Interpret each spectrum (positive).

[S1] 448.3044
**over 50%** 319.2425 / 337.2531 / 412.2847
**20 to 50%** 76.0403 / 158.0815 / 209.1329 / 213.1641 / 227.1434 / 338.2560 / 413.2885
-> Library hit: glycocholic acid; C26H43NO6; [M+H-H2O]+; CC(CCC(=O)NCC(=O)O)C1CCC2C3C(O)CC4CC(O)CCC4(C)C3CC(O)C12C. Observed at 439 s.
Peaks: 76.0403 = C2H6NO2+; 158.0815 = C7H12NO3+ (*C(C)CCC(=O)NCC(=O)O); 209.1329 = C16H17+; 213.1641 = C16H21+; 227.1434 = C16H19O+; 319.2425 = C24H31+; 337.2531 = C24H33O+; 412.2847 = C26H38NO3+ (2 H2O lost)

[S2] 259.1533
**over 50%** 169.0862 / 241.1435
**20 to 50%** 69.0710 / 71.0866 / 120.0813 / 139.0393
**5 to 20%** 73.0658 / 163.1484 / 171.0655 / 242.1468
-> Ion C13H23O5+; neutral C13H22O5, RDBE 3; structure open. Observed at 439 s.
Peaks: 69.0710 = C5H9+; 71.0866 = C5H11+; 73.0658 = C4H9O+; 139.0393 = C7H7O3+; 163.1484 = C12H19+ (CH4O5 lost); 169.0862 = C9H13O3+ (C4H10O2 lost); 171.0655 = C8H11O4+ (C5H12O lost); 241.1435 = C13H21O4+ (H2O lost)

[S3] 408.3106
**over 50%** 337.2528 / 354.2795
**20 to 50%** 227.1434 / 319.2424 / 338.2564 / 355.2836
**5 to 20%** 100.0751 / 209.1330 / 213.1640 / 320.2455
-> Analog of Gln-CA (CC(CCC(=O)NC(CCC(N)=O)C(=O)O)C1CCC2C3C(O)CC4CC(O)CCC4(C)C3CC(O)C12C); mass difference -129.0426, -C5H7NO3. Ion C24H42NO4+, neutral C24H41NO4. The formula is firmer than the structure. Observed at 440 s.
Peaks: 100.0751 = C5H10NO+; 209.1330 = C16H17+; 213.1640 = C16H21+; 319.2424 = C24H31+ (H11NO4 lost); 337.2528 = C24H33O+ (H9NO3 lost); 354.2795 = C24H36NO+ (3 H2O lost)

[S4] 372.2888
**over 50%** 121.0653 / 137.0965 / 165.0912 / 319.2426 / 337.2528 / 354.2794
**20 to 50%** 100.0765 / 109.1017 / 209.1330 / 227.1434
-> The ion is C24H38NO2+. Another ion of the same compound would help confirm this. Observed at 441 s.
Peaks: 100.0765 = C5H10NO+; 109.1017 = C8H13+; 121.0653 = C8H9O+; 137.0965 = C9H13O+; 165.0912 = C10H13O2+; 227.1434 = C16H19O+; 319.2426 = C24H31+ (2 H2O + NH3 lost); 337.2528 = C24H33O+ (H2O + NH3 lost); 354.2794 = C24H36NO+ (H2O lost)

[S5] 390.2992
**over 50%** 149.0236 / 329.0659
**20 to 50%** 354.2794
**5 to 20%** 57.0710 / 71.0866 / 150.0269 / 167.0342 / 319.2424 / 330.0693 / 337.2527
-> The ion is C24H40NO3+. Observed at 441 s.
Peaks: 57.0710 = C4H9+; 71.0866 = C5H11+; 149.0236 = C8H5O3+; 319.2424 = C24H31+ (H9NO3 lost); 337.2527 = C24H33O+ (2 H2O + NH3 lost); 354.2794 = C24H36NO+ (2 H2O lost)

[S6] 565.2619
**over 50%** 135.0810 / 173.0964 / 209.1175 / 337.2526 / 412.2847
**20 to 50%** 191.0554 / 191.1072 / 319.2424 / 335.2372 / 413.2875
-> C29H41O11+; most likely C29H40O11 as [M+H]+. No structure assigned. Observed at 442 s.
Peaks: 135.0810 = C9H11O+; 173.0964 = C12H13O+; 191.0554 = C7H11O6+; 191.1072 = C12H15O2+; 209.1175 = C12H17O3+; 319.2424 = C24H31+; 335.2372 = C24H31O+; 337.2526 = C24H33O+

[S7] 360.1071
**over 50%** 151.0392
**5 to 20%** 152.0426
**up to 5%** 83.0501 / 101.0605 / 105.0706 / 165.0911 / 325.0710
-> No confident match or formula. Observed at 442 s.

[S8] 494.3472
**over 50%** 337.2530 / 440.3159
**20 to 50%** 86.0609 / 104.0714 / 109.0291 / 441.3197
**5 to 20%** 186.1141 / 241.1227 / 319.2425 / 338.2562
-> C28H48NO6+; most likely C28H47NO6 as [M+H]+. No structure assigned. Observed at 447 s.
Peaks: 86.0609 = C4H8NO+; 104.0714 = C4H10NO2+; 109.0291 = C6H5O2+; 186.1141 = C9H16NO3+; 241.1227 = C16H17O2+; 440.3159 = C28H42NO3+ (3 H2O lost)

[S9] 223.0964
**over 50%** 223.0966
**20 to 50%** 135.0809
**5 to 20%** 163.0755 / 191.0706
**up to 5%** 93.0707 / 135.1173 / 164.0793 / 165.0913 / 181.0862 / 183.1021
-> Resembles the [M+H-H2O]+ spectrum of Sinapyl alcohol (COc1cc(C=CCO)cc(OC)c1O, m/z 193.0859); the precursor differs by +CH2O. That gives C12H15O4+. The link is tentative. Observed at 448 s.
Peaks: 93.0707 = C7H9+; 135.0809 = C9H11O+ (C3H4O3 lost); 135.1173 = C10H15+ (C2O4 lost); 163.0755 = C10H11O2+ (C2H4O2 lost); 165.0913 = C10H13O2+ (C2H2O2 lost); 191.0706 = C11H11O3+ (CH4O lost); 223.0966 = precursor

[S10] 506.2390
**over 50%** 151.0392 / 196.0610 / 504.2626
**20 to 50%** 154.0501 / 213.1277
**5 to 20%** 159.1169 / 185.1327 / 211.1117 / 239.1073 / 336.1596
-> C26H36NO9+; most likely C26H35NO9 as [M+H]+. No structure assigned. Observed at 449 s.
Peaks: 151.0392 = C8H7O3+; 154.0501 = C7H8NO3+; 159.1169 = C12H15+; 185.1327 = C14H17+; 196.0610 = C9H10NO4+; 211.1117 = C15H15O+; 213.1277 = C15H17O+; 239.1073 = C16H15O2+; 336.1596 = C18H24O6+•

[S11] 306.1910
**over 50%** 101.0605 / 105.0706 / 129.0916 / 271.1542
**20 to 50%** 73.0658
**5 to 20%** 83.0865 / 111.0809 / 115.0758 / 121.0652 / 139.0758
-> C14H28NO6+; most likely C14H24O6 as [M+NH4]+. No structure assigned. Observed at 451 s.
Peaks: 73.0658 = C4H9O+; 83.0865 = C6H11+; 101.0605 = C5H9O2+; 105.0706 = C8H9+; 111.0809 = C7H11O+; 115.0758 = C6H11O2+; 121.0652 = C8H9O+; 129.0916 = C7H13O2+; 139.0758 = C8H11O2+; 271.1542 = C14H23O5+ (H2O + NH3 lost)

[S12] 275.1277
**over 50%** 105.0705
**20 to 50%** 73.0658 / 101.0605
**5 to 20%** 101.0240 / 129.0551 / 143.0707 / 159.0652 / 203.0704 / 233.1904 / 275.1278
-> The ion is C16H19O4+. Observed at 452 s.
Peaks: 73.0658 = C4H9O+; 101.0240 = C4H5O3+; 101.0605 = C5H9O2+; 105.0705 = C8H9+; 129.0551 = C6H9O3+; 143.0707 = C7H11O3+; 159.0652 = C7H11O4+; 203.0704 = C12H11O3+ (C4H8O lost); 275.1278 = precursor

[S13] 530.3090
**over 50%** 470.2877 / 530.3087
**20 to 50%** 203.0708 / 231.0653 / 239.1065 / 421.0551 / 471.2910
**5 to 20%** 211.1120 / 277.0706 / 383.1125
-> C28H45NNaO7+; most likely C28H45NO7 as [M+Na]+. No structure assigned. Class: Steroids and steroid derivatives. Observed at 454 s.
Peaks: 203.0708 = C12H11O3+; 211.1120 = C15H15O+; 231.0653 = C13H11O4+; 470.2877 = C26H41NNaO5+ (C2H4O2 lost); 530.3087 = precursor

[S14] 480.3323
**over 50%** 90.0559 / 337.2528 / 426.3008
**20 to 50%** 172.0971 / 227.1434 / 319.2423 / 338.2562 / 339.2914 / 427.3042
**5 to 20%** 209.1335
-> Tentative: Ala-CA (C27H45NO6, [M+H]+), CC(NC(=O)CCC(C)C1CCC2C3C(O)CC4CC(O)CCC4(C)C3CC(O)C12C)C(=O)O, or a close isomer. The isomer Ala-aMCA (CC(NC(=O)CCC(C)C1CCC2C3C(O)C(O)C4CC(O)CCC4(C)C3CCC12C)C(=O)O) fits about as well. Observed at 456 s.
Peaks: 90.0559 = C3H8NO2+; 172.0971 = C8H14NO3+; 209.1335 = C16H17+; 227.1434 = C16H19O+; 319.2423 = C24H31+; 337.2528 = C24H33O+; 426.3008 = C27H40NO3+ (3 H2O lost)

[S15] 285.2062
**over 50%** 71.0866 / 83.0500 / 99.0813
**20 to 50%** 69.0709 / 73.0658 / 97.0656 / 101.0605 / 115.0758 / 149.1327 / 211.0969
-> The ion is C16H29O4+. Observed at 456 s.
Peaks: 69.0709 = C5H9+; 71.0866 = C5H11+; 73.0658 = C4H9O+; 83.0500 = C5H7O+; 97.0656 = C6H9O+; 99.0813 = C6H11O+; 101.0605 = C5H9O2+; 115.0758 = C6H11O2+; 149.1327 = C11H17+

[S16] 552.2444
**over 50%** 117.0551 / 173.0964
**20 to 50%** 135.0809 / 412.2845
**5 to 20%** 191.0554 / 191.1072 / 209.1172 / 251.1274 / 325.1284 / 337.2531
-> The ion is C27H38NO11+. Observed at 459 s.
Peaks: 117.0551 = C5H9O3+; 135.0809 = C9H11O+; 173.0964 = C12H13O+; 191.0554 = C7H11O6+; 191.1072 = C12H15O2+; 209.1172 = C12H17O3+; 251.1274 = C14H19O4+; 325.1284 = C16H21O7+; 337.2531 = C24H33O+

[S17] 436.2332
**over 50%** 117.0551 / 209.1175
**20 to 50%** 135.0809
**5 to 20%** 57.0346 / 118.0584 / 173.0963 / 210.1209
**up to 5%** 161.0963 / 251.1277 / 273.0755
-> C23H34NO7+; most likely C23H30O7 as [M+NH4]+. No structure assigned. Class: Benzene and substituted derivatives. Observed at 460 s.
Possible structures for C23H30O7 [M+NH4]+ (probability): 0.20 CC(=O)OCC(O)COc1ccc(C(C)(C)c2ccc(OCC(O)CO)cc2)cc1 (in silico); 0.04 CC(=O)OC(CO)COc1ccc(C(C)(C)c2ccc(OCC(O)CO)cc2)cc1 (in silico); 0.76 not listed
Peaks: 57.0346 = C3H5O+; 117.0551 = C5H9O3+; 135.0809 = C9H11O+; 173.0963 = C12H13O+; 209.1175 = C12H17O3+

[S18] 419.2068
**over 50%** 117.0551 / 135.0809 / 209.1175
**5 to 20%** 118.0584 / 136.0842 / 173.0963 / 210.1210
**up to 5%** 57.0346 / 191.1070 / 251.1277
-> C23H31O7+; most likely C23H30O7 as [M+H]+. No structure assigned. Class: Benzene and substituted derivatives. Observed at 462 s.
Possible structures for C23H30O7 [M+H]+ (probability): 0.14 CC(=O)OCC(O)COc1ccc(C(C)(C)c2ccc(OCC(O)CO)cc2)cc1 (in silico); 0.05 CC(=O)OC(CO)COc1ccc(C(C)(C)c2ccc(OCC(O)CO)cc2)cc1 (in silico); 0.81 not listed
Peaks: 57.0346 = C3H5O+; 117.0551 = C5H9O3+; 135.0809 = C9H11O+; 173.0963 = C12H13O+; 191.1070 = C12H15O2+; 209.1175 = C12H17O3+

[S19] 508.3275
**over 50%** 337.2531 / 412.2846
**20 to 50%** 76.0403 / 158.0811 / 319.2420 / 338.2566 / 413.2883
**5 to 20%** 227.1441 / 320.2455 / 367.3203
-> C28H46NO7+; most likely C28H45NO7 as [M+H]+. No structure assigned. Class: Steroids and steroid derivatives. Observed at 463 s.
Peaks: 76.0403 = C2H6NO2+; 158.0811 = C7H12NO3+; 227.1441 = C16H19O+; 367.3203 = C23H43O3+; 412.2846 = C26H38NO3+ (C2H8O4 lost)

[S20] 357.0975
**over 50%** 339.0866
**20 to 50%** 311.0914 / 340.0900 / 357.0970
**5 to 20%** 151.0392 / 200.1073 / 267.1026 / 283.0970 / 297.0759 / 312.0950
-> C19H17O7+; most likely C19H16O7 as [M+H]+. No structure assigned. Observed at 464 s.
Peaks: 151.0392 = C8H7O3+; 267.1026 = C17H15O3+ (C2H2O4 lost); 283.0970 = C17H15O4+ (C2H2O3 lost); 297.0759 = C17H13O5+ (C2H4O2 lost); 311.0914 = C18H15O5+ (CH2O2 lost); 339.0866 = C19H15O6+ (H2O lost); 357.0970 = precursor

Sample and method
Organism: Fusarium fujikuroi
Acquired on: Q Exactive
Study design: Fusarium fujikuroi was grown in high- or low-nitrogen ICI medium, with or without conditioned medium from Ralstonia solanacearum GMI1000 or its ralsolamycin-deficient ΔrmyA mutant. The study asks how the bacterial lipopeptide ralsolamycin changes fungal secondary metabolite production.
This injection: material: culture extract; medium: low-nitrogen ICI medium (6 mM NH4NO3); treatment: unconditioned medium control
Data set: Fusarium
Tags: Co-Culture 10% ICI 100% ICI
